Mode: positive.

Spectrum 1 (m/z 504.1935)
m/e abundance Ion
81.0363 9
85.0282 26 C4H5O2+
97.0287 31 C5H5O2+
99.0458 19
109.0281 98 C6H5O2+
113.0592 7 C6H9O2+
127.0400 42 C6H7O3+
141.0573 26
145.0492 6 C6H9O4+
159.0657 19 C7H11O4+
169.0516 25 C11H7NO+•
187.0604 22 C8H11O5+
201.0800 13 C12H11NO2+•
219.0886 100 C9H15O6+
Which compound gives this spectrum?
The ion is C18H34NO15+. Estimated probability 0.99. RT 1.0 min.

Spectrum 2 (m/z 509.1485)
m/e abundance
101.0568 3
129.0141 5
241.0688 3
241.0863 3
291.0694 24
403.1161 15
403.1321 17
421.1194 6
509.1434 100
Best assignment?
Unassigned. RT 1.0 min.

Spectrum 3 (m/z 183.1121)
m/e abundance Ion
45.0385 4
56.0515 6
56.9436 4
68.0507 4 C4H6N+
70.0649 5 C4H8N+
77.0399 4 C6H5+
80.0512 9
82.0546 17
97.0767 100 C5H9N2+ (loss of C4H6O2)
97.9691 7
98.0609 36 C5H8NO+ (loss of C4H7NO)
98.9827 4
123.0891 4
139.0867 22 C7H11N2O+ (loss of C2H4O)
What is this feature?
The ion is C9H15N2O2+. Estimated probability 0.99. RT 2.2 min.

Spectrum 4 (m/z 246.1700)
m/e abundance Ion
43.0208 11
73.9384 3
87.0443 100 C4H7O2+
113.9613 5
160.1320 4
204.1171 2
204.1271 5
246.1733 47 C12H24NO4+ precursor
Best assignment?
The ion is C12H24NO4+. Estimated probability 0.98. RT 2.3 min.

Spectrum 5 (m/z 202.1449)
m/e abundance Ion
55.0576 50
67.0571 24
69.0712 74 C5H9+
79.0557 52 C6H7+
81.0715 43
91.0557 35 C7H7+
93.0705 74 C7H9+
95.0871 33
97.1024 45 C7H13+
121.1010 92 C9H13+ (loss of CH7NO3)
138.1272 55 C9H16N+ (loss of CH2O2 + H2O)
139.1144 53
166.1241 100 C10H16NO+ (loss of 2 H2O)
184.1330 45 C10H18NO2+ (loss of H2O)
Identity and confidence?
The ion is C10H20NO3+. Likely class: Fatty Acyls. Estimated probability 1.00. RT 3.3 min.

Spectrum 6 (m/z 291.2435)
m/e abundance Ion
46.0694 2
84.9605 2
101.0605 5
106.0670 3
107.0742 8
120.0816 23 C8H10N+
121.0897 8
163.1335 10
169.1224 2
176.1435 13 C12H18N+
190.1606 2
246.2240 22 C17H28N+ (loss of CH3NO)
274.2187 87 C18H28NO+ (loss of NH3)
291.2444 100 C18H31N2O+ precursor
What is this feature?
Ion C18H31N2O+, likely [M+H]+ of C18H30N2O; structure open. Likely class: Pyridines and derivatives. Estimated probability 0.75. RT 3.4 min.

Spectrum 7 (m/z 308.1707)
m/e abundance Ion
41.0421 17
59.0505 34 C3H7O+
69.0357 95
87.0455 69 C4H7O2+
101.0603 100 C5H9O2+
107.0843 12
119.0704 56 C5H11O3+
121.0703 12
155.0714 23 C8H11O3+
173.0817 34 C8H13O4+
187.0973 21 C9H15O4+
205.1067 34 C9H17O5+
245.1091 13
290.1247 19
What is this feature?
Ion C13H26NO7+, likely [M+NH4]+ of C13H22O7; structure open. Likely class: Carboxylic acids and derivatives. Estimated probability 0.95. RT 3.6 min.
Candidates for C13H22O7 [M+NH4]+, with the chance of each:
  COC(=O)CC(C)OC(=O)CC(C)OC(=O)CC(C)O (46%)
  none of these (54%)

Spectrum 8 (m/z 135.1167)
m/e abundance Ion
51.0266 12
55.0198 7
60.9860 7
67.0551 16 C5H7+ (loss of C5H8)
74.9308 9
77.0397 100 C6H5+ (loss of C4H10)
79.0546 32 C6H7+ (loss of C4H8)
81.0725 10
84.9642 9
91.0559 43
93.0705 29 C7H9+ (loss of C3H6)
105.0692 10 C8H9+ (loss of C2H6)
107.0495 40
116.9314 30
Identity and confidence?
The ion is C10H15+. Estimated probability 1.00. RT 3.6 min.

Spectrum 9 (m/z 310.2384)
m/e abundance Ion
67.0552 51 C5H7+
79.0549 52 C6H7+
81.0711 61 C6H9+
91.0557 76 C7H7+
93.0701 54 C7H9+
95.0882 99
101.0614 75
105.0711 68 C8H9+
117.0721 60
119.0849 48 C9H11+
145.1020 100 C11H13+
275.2020 65 C18H27O2+ (loss of H2O + NH3)
292.2270 72 C18H30NO2+ (loss of H2O)
293.2107 81 C18H29O3+ (loss of NH3)
Annotation?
The ion is C18H32NO3+. Estimated probability 0.96. RT 3.8 min.

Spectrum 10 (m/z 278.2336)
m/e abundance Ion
45.0367 2
74.0618 2
86.0607 2 C4H8NO+
88.0767 29 C4H10NO+
104.0726 2
132.1033 9 C6H14NO2+
149.0244 3
162.1131 3 C7H16NO3+
166.1081 2 C6H16NO4+
186.1853 50 C11H24NO+ (loss of C3H8O3)
198.1857 3 C12H24NO+ (loss of C2H8O3)
230.2117 26 C13H28NO2+ (loss of CH4O2)
260.2214 3 C14H30NO3+ (loss of H2O)
278.2328 100 C14H32NO4+ precursor
What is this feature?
Ion C14H32NO4+, likely [M+H]+ of C14H31NO4; structure open. Likely class: Organonitrogen compounds. Estimated probability 0.91. RT 3.9 min.
Candidates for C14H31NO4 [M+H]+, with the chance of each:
  CCCCCCCC[N+]([O-])(CCO)CCOCCO (in silico) (18%)
  3-[2,3-dihydroxypropyl(octyl)amino]propane-1,2-diol, CCCCCCCCN(CC(O)CO)CC(O)CO (4%)
  none of these (78%)

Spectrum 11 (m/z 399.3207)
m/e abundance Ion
71.0494 5 C4H7O+
79.0541 8 C6H7+
81.0719 24
85.0669 22
95.0858 25 C7H11+
105.0679 6
121.1035 8
147.1181 37 C11H15+
165.1245 37 C6H17N2O3+
183.1382 60 C11H19O2+
200.1652 100 C11H22NO2+
208.0708 11
238.0988 12
263.0861 6
Which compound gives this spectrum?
The ion is C22H43N2O4+. Estimated probability 0.90. RT 4.1 min.

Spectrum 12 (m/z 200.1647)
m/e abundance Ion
41.0419 15
55.0566 23
67.0559 65
69.0716 21
79.0549 36 C6H7+
81.0710 99 C6H9+
85.0657 13 C5H9O+
91.0553 13 C7H7+
93.0704 12 C7H9+
95.0863 100 C7H11+
105.0705 9 C8H9+ (loss of C3H13NO2)
119.0856 8 C9H11+ (loss of C2H11NO2)
147.1176 16 C11H15+ (loss of 2 H2O + NH3)
165.1270 9 C11H17O+ (loss of H2O + NH3)
Which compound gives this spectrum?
The ion is C11H22NO2+. Estimated probability 0.98. RT 4.1 min.

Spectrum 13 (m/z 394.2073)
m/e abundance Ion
69.0349 100 C4H5O+
84.9614 9
87.0455 26 C4H7O2+
101.0599 29 C5H9O2+
119.0694 38 C5H11O3+
155.0712 65 C8H11O3+
173.0779 39
179.0332 9 C9H7O4+
187.0901 17
205.1082 28 C9H17O5+
241.1079 25
259.1185 37 C12H19O6+
291.1465 36
359.1733 10 C17H27O8+ (loss of H2O + NH3)
Best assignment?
The ion is C17H32NO9+. Likely class: Carboxylic acids and derivatives. Estimated probability 0.97. RT 4.2 min.

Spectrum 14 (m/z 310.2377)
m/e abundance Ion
79.0552 28 C6H7+
81.0720 38
91.0538 55 C7H7+
93.0695 32 C7H9+
99.0802 25 C6H11O+
105.0706 39 C8H9+
107.0853 24 C8H11+
137.0968 26 C9H13O+
145.1023 36 C11H13+
147.1219 38
275.2032 100 C18H27O2+ (loss of H2O + NH3)
292.2247 55
293.2087 82
310.2382 24 C18H32NO3+ precursor
What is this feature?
The ion is C18H32NO3+. Estimated probability 0.99. RT 4.2 min.

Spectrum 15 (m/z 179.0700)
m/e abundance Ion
44.9930 7
65.0399 24 C5H5+
91.0540 100 C7H7+ (loss of C3H4O3)
119.0489 32 C8H7O+ (loss of C2H4O2)
119.0543 4
147.0439 54 C9H7O2+ (loss of CH4O)
What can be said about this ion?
The ion is C10H11O3+. Estimated probability 1.00. RT 4.3 min.

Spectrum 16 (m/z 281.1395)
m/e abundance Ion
41.0439 7
57.0730 29
85.0675 41
91.0556 28 C7H7+
105.0715 7
119.0498 32 C8H7O+
147.0439 100 C9H7O2+
149.0239 4 C8H5O3+
150.0265 17
179.0721 16 C10H11O3+
248.9921 8
265.0225 8
Identity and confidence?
Ion C15H21O5+, likely [M+H]+ of C15H20O5; structure open. Estimated probability 0.98. RT 4.3 min.

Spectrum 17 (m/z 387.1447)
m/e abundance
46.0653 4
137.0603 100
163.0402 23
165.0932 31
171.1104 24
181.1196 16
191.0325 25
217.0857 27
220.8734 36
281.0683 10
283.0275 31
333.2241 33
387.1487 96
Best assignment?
No annotation. RT 4.7 min.

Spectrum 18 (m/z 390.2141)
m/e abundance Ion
55.0561 4
83.0499 4
101.0606 10 C5H9O2+
111.0453 18 C6H7O2+
133.0653 5 C9H9O+
155.0697 18 C8H11O3+
173.0818 40 C8H13O4+
183.0984 3
227.1305 6
245.1525 5 C16H21O2+
357.0594 5
373.1619 5
373.1862 100 C18H29O8+ (loss of NH3)
373.2425 5
Identity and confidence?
Ion C18H32NO8+, likely [M+NH4]+ of C18H28O8; structure open. Likely class: Carboxylic acids and derivatives. Estimated probability 0.97. RT 4.8 min.
Candidates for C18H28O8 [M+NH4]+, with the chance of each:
  O=C1CCCCC(=O)OCCOC(=O)CCCCC(=O)OCCCCO1 (in silico) (11%)
  none of these (89%)

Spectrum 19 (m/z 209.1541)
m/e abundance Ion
55.0587 35
65.0400 16 C5H5+
67.0572 81
69.0703 6 C5H9+
77.0393 29 C6H5+
79.0547 100 C6H7+
81.0690 75 C6H9+
91.0562 41
93.0703 32 C7H9+
95.0878 26
107.0854 31 C8H11+
116.0629 50
119.0868 7 C9H11+ (loss of C4H10O2)
Which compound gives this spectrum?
The ion is C13H21O2+. Estimated probability 1.00. RT 4.8 min.

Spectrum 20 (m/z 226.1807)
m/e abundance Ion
55.0571 23
67.0571 53
77.0396 31 C6H5+
79.0550 51 C6H7+
81.0710 100 C6H9+
91.0552 34 C7H7+
93.0714 48
95.0859 76 C7H11+
105.0693 13 C8H9+
107.0858 34 C8H11+
121.1011 29 C9H13+
131.0851 19 C10H11+ (loss of C3H13NO2)
163.1486 17 C12H19+ (loss of CH5NO2)
173.1349 21
What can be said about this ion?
The ion is C13H24NO2+. Estimated probability 1.00. RT 4.8 min.

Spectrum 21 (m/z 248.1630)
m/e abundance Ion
55.0533 3 C4H7+
55.0564 8
69.0756 4
77.0388 13 C6H5+
83.0868 4 C6H11+
84.9563 4
91.0547 7 C7H7+
93.0723 8
95.0855 2 C7H11+
105.0336 37 C7H5O+
129.0714 10 C10H9+
248.1649 100 C13H23NNaO2+ precursor
Best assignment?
The ion is C13H23NNaO2+. Another ion of the same compound would help confirm this. Estimated probability 0.98. RT 4.8 min.

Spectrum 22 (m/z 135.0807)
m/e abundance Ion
51.0274 7
55.0177 13 C3H3O+ (loss of C6H8)
65.0384 6 C5H5+ (loss of C4H6O)
77.0388 100 C6H5+ (loss of C3H6O)
79.0532 6 C6H7+ (loss of C3H4O)
94.0383 7
107.0498 89 C7H7O+ (loss of C2H4)
115.0543 6
Annotation?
The ion is C9H11O+. Estimated probability 1.00. RT 4.8 min.

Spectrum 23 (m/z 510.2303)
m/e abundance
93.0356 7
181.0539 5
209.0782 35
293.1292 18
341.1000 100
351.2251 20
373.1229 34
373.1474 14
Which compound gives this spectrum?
No annotation. RT 4.8 min.

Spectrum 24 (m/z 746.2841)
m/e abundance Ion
80.0511 9
137.0580 16
145.0288 6 C9H5O2+
177.0551 100 C10H9O3+
233.0801 3
291.1039 32 C19H15O3+
309.0994 7 C15H17O7+
323.1269 70 C20H19O4+
341.1261 6
341.1421 4
387.1489 3
487.1791 25
517.1870 95 C30H29O8+
517.2252 6
Best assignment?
The ion is C40H44NO13+. Estimated probability 0.98. RT 4.9 min.

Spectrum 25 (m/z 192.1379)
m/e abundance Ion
44.0141 4
65.0400 24 C5H5+
72.0438 5 C3H6NO+
91.0541 100 C7H7+
119.0479 72
192.1370 8 C12H18NO+ precursor
What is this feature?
The ion is C12H18NO+. Likely class: Benzene and substituted derivatives. Estimated probability 1.00. RT 4.9 min.

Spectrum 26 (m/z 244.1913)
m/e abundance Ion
55.0553 40 C4H7+
79.0546 60 C6H7+
81.0704 50 C6H9+
83.0854 54 C6H11+
93.0690 55 C7H9+
95.0860 51 C7H11+
97.1007 60 C7H13+
107.0847 36 C8H11+
121.0998 39
163.1491 55 C12H19+ (loss of CH7NO3)
180.1724 79
181.1586 40 C12H21O+ (loss of CH5NO2)
208.1696 100 C13H22NO+ (loss of 2 H2O)
226.1804 61 C13H24NO2+ (loss of H2O)
Best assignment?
Ion C13H26NO3+, likely [M+H]+ of C13H25NO3; structure open. Likely class: Fatty Acyls. Estimated probability 0.99. RT 4.9 min.
Candidates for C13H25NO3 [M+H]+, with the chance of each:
  13-amino-13-oxotridecanoic acid, NC(=O)CCCCCCCCCCCC(=O)O (in silico) (19%)
  13-amino-8-oxotridecanoic acid, NCCCCCC(=O)CCCCCCC(=O)O (5%)
  none of these (76%)

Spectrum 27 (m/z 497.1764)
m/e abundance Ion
105.0699 16 C8H9+
115.0517 3
131.0488 13 C9H7O+
133.0610 3
133.0743 2
137.0590 7 C8H9O2+
161.0593 37 C10H9O2+
163.0732 20 C8H12NaO2+
178.0655 2
193.0848 100 C9H14NaO3+
259.0728 8 C16H12NaO2+
323.1315 14
497.1710 39
What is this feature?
Ion C25H30NaO9+, likely [M+Na]+ of C25H30O9; structure open. Estimated probability 0.97. RT 5.0 min.
Candidates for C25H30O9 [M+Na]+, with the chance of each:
  COc1cc(C(OC)C(COC(C)=O)Oc2ccc(C=CCOC(C)=O)cc2OC)ccc1O (in silico) (6%)
  COCC=Cc1ccc(OC(COC(C)=O)C(OC(C)=O)c2ccc(O)c(OC)c2)c(OC)c1 (in silico) (3%)
  COc1ccc(C(OC(C)=O)C(COC(C)=O)Oc2ccc(C(C)OC(C)=O)cc2)cc1OC (3%)
  none of these (88%)

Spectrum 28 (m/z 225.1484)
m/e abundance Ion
67.0555 13 C5H7+
77.0407 9
79.0539 12 C6H7+
81.0695 9 C6H9+
83.0493 11 C5H7O+
91.0551 15 C7H7+
105.0717 8
149.0958 14 C10H13O+ (loss of C3H8O2)
151.0783 15
168.0800 13
177.0889 17
195.1007 39 C11H15O3+ (loss of C2H6)
210.1311 9
225.1491 100 C13H21O3+ precursor
Identity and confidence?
The ion is C13H21O3+. Estimated probability 0.95. RT 5.2 min.
Candidates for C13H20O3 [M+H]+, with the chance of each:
  Methyl jasmonate, CCC=CCC1C(=O)CCC1CC(=O)OC (25%)
  none of these (75%)

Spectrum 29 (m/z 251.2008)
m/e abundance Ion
55.0560 31
57.0719 67
67.0558 84
77.0397 21 C6H5+
79.0552 57 C6H7+
81.0702 100 C6H9+
85.0655 42 C5H9O+
91.0547 51 C7H7+
93.0701 45 C7H9+
95.0854 55 C7H11+
107.0850 34 C8H11+
109.1020 26 C8H13+
133.1001 27
251.2003 50 C16H27O2+ precursor
What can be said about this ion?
The ion is C16H27O2+. Estimated probability 1.00. RT 5.2 min.

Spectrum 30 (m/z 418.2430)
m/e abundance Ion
46.0681 1
55.0576 6
83.0496 9 C5H7O+
101.0588 29 C5H9O2+
111.0459 47
129.0556 50 C6H9O3+
147.0643 7 C6H11O4+
183.1029 21 C10H15O3+
201.1126 100 C10H17O4+
229.1441 6 C12H21O4+
266.1462 13
329.1508 15
401.2133 76
401.2381 4
What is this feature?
The ion is C20H36NO8+. Estimated probability 1.00. RT 5.2 min.

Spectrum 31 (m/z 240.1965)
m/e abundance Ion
55.0559 21
67.0559 52
77.0394 16 C6H5+
79.0552 35 C6H7+
81.0709 53 C6H9+
83.0872 11
91.0549 16 C7H7+
93.0705 29 C7H9+
95.0866 100 C7H11+
107.0857 20 C8H11+
109.1009 21 C8H13+
121.1013 30 C9H13+
135.1171 13 C10H15+
145.1015 15 C11H13+ (loss of C3H13NO2)
Identity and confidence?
The ion is C14H26NO2+. Estimated probability 0.99. RT 5.3 min.

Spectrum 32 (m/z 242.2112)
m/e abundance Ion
55.0561 33
67.0557 65 C5H7+
69.0710 37 C5H9+
71.0482 19 C4H7O+
79.0542 27 C6H7+
81.0697 100 C6H9+
83.0857 48 C6H11+
95.0843 95
109.1009 76 C8H13+
123.1167 26 C9H15+
133.0984 19
189.1590 24
207.1710 15
225.1837 79 C14H25O2+ (loss of NH3)
What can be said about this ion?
The ion is C14H28NO2+. Estimated probability 0.97. RT 5.3 min.

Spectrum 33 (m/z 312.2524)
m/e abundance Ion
67.0548 23 C5H7+
79.0560 26
81.0704 30 C6H9+
91.0555 13 C7H7+
93.0700 33 C7H9+
95.0845 23 C7H11+
107.0847 21 C8H11+
109.0654 13 C7H9O+
109.1011 14 C8H13+
121.0999 16
161.1305 12
277.2151 100 C18H29O2+ (loss of H2O + NH3)
294.2410 24
295.2235 42
Best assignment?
The ion is C18H34NO3+. Estimated probability 1.00. RT 5.4 min.

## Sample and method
Source given for the study: unidentified soil organisms
MS platform: TripleTOF 5600
Sample metadata: method: positive mode, TripleTOF 5600; material: soil
Title: Nitrogen deposition soil samples
Repository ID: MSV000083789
